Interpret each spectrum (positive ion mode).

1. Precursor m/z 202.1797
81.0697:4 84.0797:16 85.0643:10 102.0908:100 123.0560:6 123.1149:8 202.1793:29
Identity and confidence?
C11H23NO2, seen as [M+H]+. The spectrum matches 4-Hydroxy-1-(2-hydroxyethyl)-2,2,6,6-tetramethylpiperidine, CC1(C)CC(O)CC(C)(C)N1CCO (MSI level 2). tR 14 s.
Peak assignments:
- 202.1793 C11H24NO2+ (precursor)
- 102.0908 C5H12NO+
- 85.0643 C5H9O+
- 84.0797 C5H10N+ tetrahydropyridinium (piperidine type)
- 81.0697 C6H9+

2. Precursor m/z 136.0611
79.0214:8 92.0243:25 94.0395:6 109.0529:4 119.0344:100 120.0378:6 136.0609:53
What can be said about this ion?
The ion is C5H6N5+. Likely class: Imidazopyrimidines. (p = 1.00). tR 14 s.
Peak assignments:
- 136.0609 C5H6N5+ (precursor)
- 119.0344 C5H3N4+ (NH3 lost)
- 94.0395 C4H4N3+ (CH2N2 lost)
- 92.0243 C4H2N3+ (CH4N2 lost)

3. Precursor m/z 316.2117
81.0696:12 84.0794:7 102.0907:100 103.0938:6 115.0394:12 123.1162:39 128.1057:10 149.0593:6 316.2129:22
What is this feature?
Likely formula C16H29NO5 ([M+H]+, ion C16H30NO5+). Likely class: Fatty Acyls. (p = 0.91). tR 136 s.
Structure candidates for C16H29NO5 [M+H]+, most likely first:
- COC(=O)CCC(=O)OCCN1C(C)(C)CC(O)CC1(C)C, p=11%
- CC1(C)CC(OC(=O)CCCC(=O)O)CC(C)(C)N1CCO (in silico), p=3%
- COC(=O)CCC(=O)OC1CC(C)(C)N(CCO)C(C)(C)C1 (in silico), p=3%
- other, p=83%
Peak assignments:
- 316.2129 C16H30NO5+ (precursor)
- 149.0593 C9H9O2+
- 128.1057 C7H14NO+
- 123.1162 C9H15+
- 115.0394 C5H7O3+
- 102.0907 C5H12NO+
- 84.0794 C5H10N+
- 81.0696 C6H9+

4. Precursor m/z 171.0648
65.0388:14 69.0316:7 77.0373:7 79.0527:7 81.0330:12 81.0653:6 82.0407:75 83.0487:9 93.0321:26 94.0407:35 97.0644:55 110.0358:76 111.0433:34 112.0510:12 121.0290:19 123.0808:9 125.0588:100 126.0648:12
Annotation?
Likely formula C8H10O4 ([M+H]+, ion C8H11O4+). (p = 0.99). tR 144 s.
Structure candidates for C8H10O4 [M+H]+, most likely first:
- Penicillic acid, C=C(C)C(=O)C(=CC(=O)O)OC, p=47%
- 5-hydroxy-4-methoxy-5-prop-1-en-2-ylfuran-2-one, C=C(C)C1(O)OC(=O)C=C1OC, p=8%
- Aspersclerotiorone G, C=C(OC)C1(O)OC(=O)C=C1C, p=6%
- 3-methoxy-6,6-dimethylpyran-2,5-dione, COC1=CC(=O)C(C)(C)OC1=O, p=5%
- other, p=34%
Peak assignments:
- 125.0588 C7H9O2+ (CH2O2 lost)
- 111.0433 C6H7O2+ (C2H4O2 lost)
- 110.0358 C6H6O2+•
- 97.0644 C6H9O+ (C2H2O3 lost)
- 94.0407 C6H6O+•
- 93.0321 C6H5O+ (C2H6O3 lost)
- 83.0487 C5H7O+ (C3H4O3 lost)
- 81.0330 C5H5O+ (C3H6O3 lost)
- 77.0373 C6H5+ (C2H6O4 lost)
- 65.0388 C5H5+

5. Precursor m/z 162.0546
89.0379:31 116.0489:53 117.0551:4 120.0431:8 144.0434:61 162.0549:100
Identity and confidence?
Likely formula C9H7NO2 ([M+H]+, ion C9H8NO2+). Likely class: Quinolines and derivatives. (p = 1.00). tR 165 s.
Peak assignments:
- 162.0549 C9H8NO2+ (precursor)
- 144.0434 C9H6NO+ (H2O lost)
- 120.0431 C7H6NO+ (C2H2O lost)
- 116.0489 C8H6N+ (CH2O2 lost)
- 89.0379 C7H5+ (C2H3NO2 lost)

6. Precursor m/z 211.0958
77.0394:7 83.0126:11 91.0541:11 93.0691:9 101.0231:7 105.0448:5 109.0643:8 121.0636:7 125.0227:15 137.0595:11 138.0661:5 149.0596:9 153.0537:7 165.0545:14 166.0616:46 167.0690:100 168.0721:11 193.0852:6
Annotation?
Likely formula C11H14O4 ([M+H]+, ion C11H15O4+). (p = 0.96). tR 167 s.
Structure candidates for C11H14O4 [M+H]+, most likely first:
- Cc1c(O)cc(C=CCC(C)O)oc1=O (in silico), p=20%
- other, p=80%
Peak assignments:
- 193.0852 C11H13O3+ (H2O lost)
- 167.0690 C9H11O3+ (C2H4O lost)
- 166.0616 C9H10O3+•
- 165.0545 C9H9O3+ (C2H6O lost)
- 153.0537 C8H9O3+ (C3H6O lost)
- 149.0596 C9H9O2+ (C2H6O2 lost)
- 125.0227 C6H5O3+ (C5H10O lost)
- 121.0636 C8H9O+ (C3H6O3 lost)
- 109.0643 C7H9O+
- 101.0231 C4H5O3+
- 93.0691 C7H9+
- 91.0541 C7H7+
- 83.0126 C4H3O2+

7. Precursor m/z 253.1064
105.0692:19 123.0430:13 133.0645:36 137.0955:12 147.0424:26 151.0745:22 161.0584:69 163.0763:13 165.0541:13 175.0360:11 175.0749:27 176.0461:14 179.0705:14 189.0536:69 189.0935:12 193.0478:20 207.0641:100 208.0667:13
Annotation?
Likely formula C13H16O5 ([M+H]+, ion C13H17O5+). (p = 0.97). tR 167 s.
Peak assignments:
- 207.0641 C11H11O4+ (C2H6O lost)
- 193.0478 C10H9O4+ (C3H8O lost)
- 189.0536 C11H9O3+ (C2H8O2 lost)
- 176.0461 C10H8O3+•
- 175.0749 C11H11O2+ (C2H6O3 lost)
- 165.0541 C9H9O3+ (C4H8O2 lost)
- 161.0584 C10H9O2+ (C3H8O3 lost)
- 151.0745 C9H11O2+
- 137.0955 C9H13O+
- 133.0645 C9H9O+
- 105.0692 C8H9+

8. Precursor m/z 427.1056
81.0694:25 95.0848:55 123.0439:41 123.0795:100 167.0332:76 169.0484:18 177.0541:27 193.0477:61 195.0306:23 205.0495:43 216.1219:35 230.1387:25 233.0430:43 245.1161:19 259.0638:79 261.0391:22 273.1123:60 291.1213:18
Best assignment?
Likely formula C19H22O9S ([M+H]+, ion C19H23O9S+). Likely class: Macrolides and analogues. (p = 0.94). tR 168 s.
Structure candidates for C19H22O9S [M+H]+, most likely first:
- CC1CCCC(S(=O)CC(=O)C(=O)O)CC(=O)c2c(O)cc(O)cc2CC(=O)O1 (in silico), p=7%
- Cyclosulfoxicurvularin, CC1CCCC2C(C(=O)c3c(O)cc(O)cc3CC(=O)O1)C(O)(C(=O)O)C[S+]2[O-], p=5%
- other, p=88%
Peak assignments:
- 291.1213 C16H19O5+
- 273.1123 C16H17O4+
- 261.0391 C13H9O6+
- 245.1161 C15H17O3+
- 233.0430 C12H9O5+
- 205.0495 C11H9O4+
- 195.0306 C6H11O5S+
- 193.0477 C10H9O4+
- 177.0541 C10H9O3+
- 169.0484 C8H9O4+
- 167.0332 C8H7O4+
- 95.0848 C7H11+
- 81.0694 C6H9+

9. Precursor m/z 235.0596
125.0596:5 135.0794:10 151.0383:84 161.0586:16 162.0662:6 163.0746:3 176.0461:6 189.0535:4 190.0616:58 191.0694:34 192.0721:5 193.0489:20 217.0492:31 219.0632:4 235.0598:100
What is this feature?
Likely formula C12H10O5 ([M+H]+, ion C12H11O5+). (p = 1.00). tR 170 s.
Structure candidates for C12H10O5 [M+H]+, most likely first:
- Cc1cc(O)cc2oc(CC(=O)O)cc(=O)c12 (in silico), p=9%
- 2-(5-hydroxy-7-methyl-2-oxochromen-4-yl)acetic acid, Cc1cc(O)c2c(CC(=O)O)cc(=O)oc2c1, p=5%
- COc1ccc2c(CC(=O)O)cc(=O)oc2c1, p=3%
- other, p=83%
Peak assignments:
- 235.0598 C12H11O5+ (precursor)
- 217.0492 C12H9O4+ (H2O lost)
- 193.0489 C10H9O4+ (C2H2O lost)
- 191.0694 C11H11O3+ (CO2 lost)
- 190.0616 C11H10O3+•
- 189.0535 C11H9O3+ (CH2O2 lost)
- 163.0746 C10H11O2+ (C2O3 lost)
- 161.0586 C10H9O2+ (C2H2O3 lost)
- 151.0383 C8H7O3+ (C4H4O2 lost)
- 135.0794 C9H11O+ (C3O4 lost)

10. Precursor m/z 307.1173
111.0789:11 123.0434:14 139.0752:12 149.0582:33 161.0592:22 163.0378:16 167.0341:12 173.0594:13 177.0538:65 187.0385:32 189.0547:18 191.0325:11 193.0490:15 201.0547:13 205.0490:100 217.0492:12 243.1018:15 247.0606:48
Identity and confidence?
Likely formula C16H18O6 ([M+H]+, ion C16H19O6+). (p = 0.95). tR 170 s.
Structure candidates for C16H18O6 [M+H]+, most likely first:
- 12-oxocurvularin, CC1CCC(=O)CCC(=O)c2c(O)cc(O)cc2CC(=O)O1, p=27%
- [IIN-based: Match], CC1CCCC2OC2C(=O)c2c(O)cc(O)cc2CC(=O)O1, p=6%
- other, p=67%
Peak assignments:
- 243.1018 C15H15O3+ (CH2O2 + H2O lost)
- 217.0492 C12H9O4+ (C4H10O2 lost)
- 205.0490 C11H9O4+
- 201.0547 C12H9O3+
- 193.0490 C10H9O4+
- 191.0325 C10H7O4+
- 189.0547 C11H9O3+
- 187.0385 C11H7O3+
- 177.0538 C10H9O3+
- 173.0594 C11H9O2+
- 163.0378 C9H7O3+
- 161.0592 C10H9O2+
- 149.0582 C9H9O2+
- 139.0752 C8H11O2+

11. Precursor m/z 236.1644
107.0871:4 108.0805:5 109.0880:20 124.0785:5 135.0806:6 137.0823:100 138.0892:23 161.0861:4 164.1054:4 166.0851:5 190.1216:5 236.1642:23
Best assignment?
The ion is C14H22NO2+. (p = 0.95). tR 174 s.
Peak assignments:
- 236.1642 C14H22NO2+ (precursor)
- 190.1216 C12H16NO+ (C2H6O lost)
- 166.0851 C9H12NO2+ (C5H10 lost)
- 164.1054 C10H14NO+ (C4H8O lost)
- 137.0823 C8H11NO+•
- 135.0806 C9H11O+
- 108.0805 C7H10N+

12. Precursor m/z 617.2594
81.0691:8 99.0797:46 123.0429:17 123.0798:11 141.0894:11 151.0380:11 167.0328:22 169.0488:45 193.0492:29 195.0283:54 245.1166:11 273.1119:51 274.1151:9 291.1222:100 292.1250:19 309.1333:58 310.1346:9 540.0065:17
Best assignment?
The ion is C32H41O12+. (p = 0.96). tR 184 s.
Peak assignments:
- 309.1333 C16H21O6+
- 291.1222 C16H19O5+
- 273.1119 C16H17O4+
- 245.1166 C15H17O3+
- 195.0283 C9H7O5+
- 193.0492 C10H9O4+
- 169.0488 C8H9O4+
- 167.0328 C8H7O4+
- 151.0380 C8H7O3+
- 141.0894 C8H13O2+
- 99.0797 C6H11O+
- 81.0691 C6H9+

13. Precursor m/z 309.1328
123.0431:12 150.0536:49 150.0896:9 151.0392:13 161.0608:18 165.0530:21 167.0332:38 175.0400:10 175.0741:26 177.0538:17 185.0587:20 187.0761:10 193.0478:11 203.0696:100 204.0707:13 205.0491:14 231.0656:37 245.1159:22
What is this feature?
The ion is C16H21O6+. (p = 0.98). tR 185 s.
Peak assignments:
- 245.1159 C15H17O3+ (CH2O2 + H2O lost)
- 205.0491 C11H9O4+
- 203.0696 C12H11O3+
- 193.0478 C10H9O4+
- 177.0538 C10H9O3+
- 175.0741 C11H11O2+
- 167.0332 C8H7O4+
- 165.0530 C9H9O3+
- 151.0392 C8H7O3+

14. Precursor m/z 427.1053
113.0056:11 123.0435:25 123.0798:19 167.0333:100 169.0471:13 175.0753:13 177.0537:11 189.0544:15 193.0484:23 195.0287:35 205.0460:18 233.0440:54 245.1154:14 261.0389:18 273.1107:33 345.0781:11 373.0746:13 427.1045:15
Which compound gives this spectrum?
Likely formula C19H22O9S ([M+H]+, ion C19H23O9S+). (p = 0.93). tR 189 s.
Structure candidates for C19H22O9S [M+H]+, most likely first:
- Cyclosulfoxicurvularin, CC1CCCC2C(C(=O)c3c(O)cc(O)cc3CC(=O)O1)C(O)(C(=O)O)C[S+]2[O-], p=19%
- other, p=81%
Peak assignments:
- 427.1045 C19H23O9S+ (precursor)
- 345.0781 C18H17O5S+ (CH6O4 lost)
- 273.1107 C16H17O4+
- 261.0389 C13H9O6+
- 245.1154 C15H17O3+
- 233.0440 C12H9O5+
- 195.0287 C9H7O5+
- 193.0484 C10H9O4+
- 189.0544 C11H9O3+
- 177.0537 C10H9O3+
- 175.0753 C11H11O2+
- 167.0333 C8H7O4+
- 113.0056 C5H5OS+

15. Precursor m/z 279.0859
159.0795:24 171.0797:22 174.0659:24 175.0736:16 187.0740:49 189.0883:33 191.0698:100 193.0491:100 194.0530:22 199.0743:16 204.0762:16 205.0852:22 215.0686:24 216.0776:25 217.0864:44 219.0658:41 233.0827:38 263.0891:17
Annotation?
The ion is C14H15O6+. (p = 1.00). tR 189 s.
Peak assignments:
- 216.0776 C13H12O3+•
- 215.0686 C13H11O3+ (CH2O2 + H2O lost)
- 205.0852 C12H13O3+ (C2H2O3 lost)
- 204.0762 C12H12O3+•
- 199.0743 C13H11O2+ (CH4O4 lost)
- 193.0491 C10H9O4+ (C4H6O2 lost)
- 191.0698 C11H11O3+ (C3H4O3 lost)
- 187.0740 C12H11O2+ (C2H4O4 lost)
- 175.0736 C11H11O2+
- 174.0659 C11H10O2+•
- 171.0797 C12H11O+
- 159.0795 C11H11O+

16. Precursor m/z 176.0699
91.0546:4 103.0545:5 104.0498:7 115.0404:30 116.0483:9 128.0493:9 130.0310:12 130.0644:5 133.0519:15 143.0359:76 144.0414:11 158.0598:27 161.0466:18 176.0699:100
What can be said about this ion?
The ion is C10H10NO2+. (p = 1.00). tR 190 s.
Peak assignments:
- 176.0699 C10H10NO2+ (precursor)
- 161.0466 C9H7NO2+•
- 158.0598 C10H8NO+ (H2O lost)
- 143.0359 C9H5NO+•
- 133.0519 C8H7NO+•
- 130.0644 C9H8N+ (CH2O2 lost)
- 128.0493 C9H6N+ (CH4O2 lost)
- 116.0483 C8H6N+ (C2H4O2 lost)
- 115.0404 C8H5N+•
- 104.0498 C7H6N+ (C3H4O2 lost)
- 103.0545 C8H7+ (C2H3NO2 lost)
- 91.0546 C7H7+ (C3H3NO2 lost)

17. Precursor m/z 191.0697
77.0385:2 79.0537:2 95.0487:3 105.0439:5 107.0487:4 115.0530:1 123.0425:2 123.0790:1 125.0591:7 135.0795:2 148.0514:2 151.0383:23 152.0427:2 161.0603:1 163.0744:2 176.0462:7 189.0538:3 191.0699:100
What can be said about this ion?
The ion is C11H11O3+. Likely class: Benzopyrans. (p = 1.00). tR 193 s.
Peak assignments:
- 191.0699 C11H11O3+ (precursor)
- 176.0462 C10H8O3+•
- 163.0744 C10H11O2+ (CO lost)
- 151.0383 C8H7O3+ (C3H4 lost)
- 135.0795 C9H11O+ (C2O2 lost)
- 125.0591 C7H9O2+ (C4H2O lost)
- 115.0530 C9H7+ (C2H4O3 lost)
- 107.0487 C7H7O+ (C4H4O2 lost)
- 95.0487 C6H7O+ (C5H4O2 lost)
- 79.0537 C6H7+
- 77.0385 C6H5+

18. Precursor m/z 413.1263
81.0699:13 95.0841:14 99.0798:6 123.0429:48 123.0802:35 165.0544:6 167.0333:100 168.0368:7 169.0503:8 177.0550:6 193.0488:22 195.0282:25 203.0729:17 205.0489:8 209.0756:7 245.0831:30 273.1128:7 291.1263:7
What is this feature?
Likely formula C19H24O8S ([M+H]+, ion C19H25O8S+). Likely class: Macrolides and analogues. (p = 0.95). tR 196 s.
Structure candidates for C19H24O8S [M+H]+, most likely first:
- Sumalarin C, CC1CCCC(SCC(O)C(=O)O)CC(=O)c2c(O)cc(O)cc2CC(=O)O1, p=22%
- other, p=78%
Peak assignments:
- 273.1128 C13H21O4S+
- 245.0831 C11H17O4S+
- 205.0489 C11H9O4+
- 203.0729 C9H15O3S+
- 195.0282 C9H7O5+
- 193.0488 C10H9O4+
- 167.0333 C8H7O4+
- 165.0544 C9H9O3+
- 99.0798 C6H11O+
- 95.0841 C7H11+
- 81.0699 C6H9+

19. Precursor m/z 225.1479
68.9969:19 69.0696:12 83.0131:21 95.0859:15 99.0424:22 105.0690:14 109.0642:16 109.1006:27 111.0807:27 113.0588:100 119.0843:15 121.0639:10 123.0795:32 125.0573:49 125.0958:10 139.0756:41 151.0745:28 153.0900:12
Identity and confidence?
Likely formula C13H20O3 ([M+H]+, ion C13H21O3+). (p = 0.95). tR 199 s.
Peak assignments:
- 153.0900 C9H13O2+ (C4H8O lost)
- 151.0745 C9H11O2+ (C4H10O lost)
- 139.0756 C8H11O2+ (C5H10O lost)
- 125.0958 C8H13O+
- 121.0639 C8H9O+
- 119.0843 C9H11+
- 113.0588 C6H9O2+
- 111.0807 C7H11O+
- 109.1006 C8H13+
- 109.0642 C7H9O+
- 105.0690 C8H9+
- 95.0859 C7H11+
- 83.0131 C4H3O2+
- 69.0696 C5H9+
- 68.9969 C3HO2+

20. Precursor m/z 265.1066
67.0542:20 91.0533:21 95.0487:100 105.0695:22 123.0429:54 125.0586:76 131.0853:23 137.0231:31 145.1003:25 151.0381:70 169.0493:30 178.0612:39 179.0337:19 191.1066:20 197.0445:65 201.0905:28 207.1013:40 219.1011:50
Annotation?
The ion is C14H17O5+. (p = 1.00). tR 200 s.
Peak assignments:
- 219.1011 C13H15O3+ (CH2O2 lost)
- 207.1013 C12H15O3+ (C2H2O2 lost)
- 201.0905 C13H13O2+ (CH2O2 + H2O lost)
- 197.0445 C9H9O5+ (C5H8 lost)
- 191.1066 C12H15O2+ (C2H2O3 lost)
- 179.0337 C9H7O4+ (C5H10O lost)
- 178.0612 C10H10O3+•
- 169.0493 C8H9O4+ (C6H8O lost)
- 151.0381 C8H7O3+
- 145.1003 C11H13+
- 137.0231 C7H5O3+
- 131.0853 C10H11+
- 125.0586 C7H9O2+
- 105.0695 C8H9+
- 95.0487 C6H7O+
- 91.0533 C7H7+
- 67.0542 C5H7+

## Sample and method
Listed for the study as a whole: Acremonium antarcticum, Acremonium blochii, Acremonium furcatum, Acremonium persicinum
Mass spectrometer: impact HD
Study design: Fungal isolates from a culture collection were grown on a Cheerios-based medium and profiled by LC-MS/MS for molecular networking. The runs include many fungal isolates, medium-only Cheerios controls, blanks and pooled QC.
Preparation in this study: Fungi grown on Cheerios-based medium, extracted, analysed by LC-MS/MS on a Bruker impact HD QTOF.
Medium: Cheerios-based medium
Method: LC-MS/MS, Bruker impact HD
Data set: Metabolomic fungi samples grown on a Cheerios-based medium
Tags: Metabolomic, fungi, Microbes, Cheerios
MassIVE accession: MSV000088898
